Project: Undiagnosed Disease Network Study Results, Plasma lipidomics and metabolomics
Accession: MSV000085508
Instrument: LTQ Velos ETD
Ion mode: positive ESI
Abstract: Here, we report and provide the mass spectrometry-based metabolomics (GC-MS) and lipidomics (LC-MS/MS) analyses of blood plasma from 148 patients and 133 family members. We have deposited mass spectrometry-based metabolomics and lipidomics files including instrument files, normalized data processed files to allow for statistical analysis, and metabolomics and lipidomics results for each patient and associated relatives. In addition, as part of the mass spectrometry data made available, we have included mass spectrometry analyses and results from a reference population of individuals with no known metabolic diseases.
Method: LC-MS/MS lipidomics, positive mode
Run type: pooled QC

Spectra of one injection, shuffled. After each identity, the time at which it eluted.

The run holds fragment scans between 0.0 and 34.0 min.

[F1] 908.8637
551.5563 10
579.5926 15
607.6021 100 C40H79O3+
635.6427 29
Annotation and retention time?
Ion formula probably C57H114NO6+. Retention time: 30.38 min.

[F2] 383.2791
121.0647 100 C8H9O+
133.0860 46
147.0805 12 C10H11O+
165.0911 88 C10H13O2+
177.1122 9
183.1016 8 C10H15O3+
209.1173 24 C12H17O3+
227.1281 7 C12H19O4+
233.1901 18 C16H25O+
271.1540 84 C14H23O5+
277.2164 19 C18H29O2+
Which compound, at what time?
Composition C22H39O5+; not identified further. Class: Benzene and substituted derivatives. Confidence 1.00. Retention time: 6.30 min.

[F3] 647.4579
147.1170 1 C11H15+
189.1642 1 C14H21+
264.2691 1
347.1775 3 C20H28O3P+
385.2295 1
403.2403 1 C24H36O3P+
441.2924 11
591.3965 3 C38H56O3P+ (loss of C4H8)
647.4594 100 C42H64O3P+ (precursor)
Annotation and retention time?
Ion C42H64O3P+, likely [M+H]+ of C42H63O3P; structure open. Class: Benzene and substituted derivatives. Confidence 0.96. Retention time: 24.77 min.
Ranked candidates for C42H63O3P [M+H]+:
  0.42 Irgafos 168, CC(C)(C)c1ccc(OP(Oc2ccc(C(C)(C)C)cc2C(C)(C)C)Oc2ccc(C(C)(C)C)cc2C(C)(C)C)c(C(C)(C)C)c1
  0.03 tris(3,5-ditert-butylphenyl) phosphite, CC(C)(C)c1cc(OP(Oc2cc(C(C)(C)C)cc(C(C)(C)C)c2)Oc2cc(C(C)(C)C)cc(C(C)(C)C)c2)cc(C(C)(C)C)c1
  0.55 not listed

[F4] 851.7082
547.4728 8 C35H63O4+
549.4879 13 C35H65O4+
550.4919 4
569.4547 8
571.4705 12
572.4732 4
573.4877 6 C37H65O4+
575.5038 6 C37H67O4+
595.4703 7 C37H64NaO4+
597.4854 6 C37H66NaO4+
601.5195 7 C39H69O4+
623.5019 7 C39H68NaO4+
624.5046 3
851.7098 100 C53H96NaO6+ (precursor)
Annotation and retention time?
Ion C53H96NaO6+, likely [M+Na]+ of C53H96O6; structure open. Class: Glycerolipids. Confidence 0.97. Retention time: 27.22 min.

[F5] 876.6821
184.0744 100
526.4066 19
590.4713 6 C36H65NO3P+
816.7826 5
Which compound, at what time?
[M+H]+ of PC O-44:6, C52H94NO7P (rule-based lipid annotation). Retention time: 23.71 min.

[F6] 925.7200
95.0853 2 C7H11+
351.2300 8 C22H32NaO2+
575.5042 14 C37H67O4+
576.5077 4
597.4857 14
598.4901 3
621.4868 3
623.5041 5 C41H67O4+
645.4860 12
646.4895 3
647.5035 7 C43H67O4+
669.4858 18 C43H66NaO4+
670.4905 5
925.7268 100 C59H98NaO6+ (precursor)
Which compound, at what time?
Ion C59H98NaO6+, likely [M+Na]+ of C59H98O6; structure open. Class: Glycerolipids. Confidence 0.97. Retention time: 26.99 min.
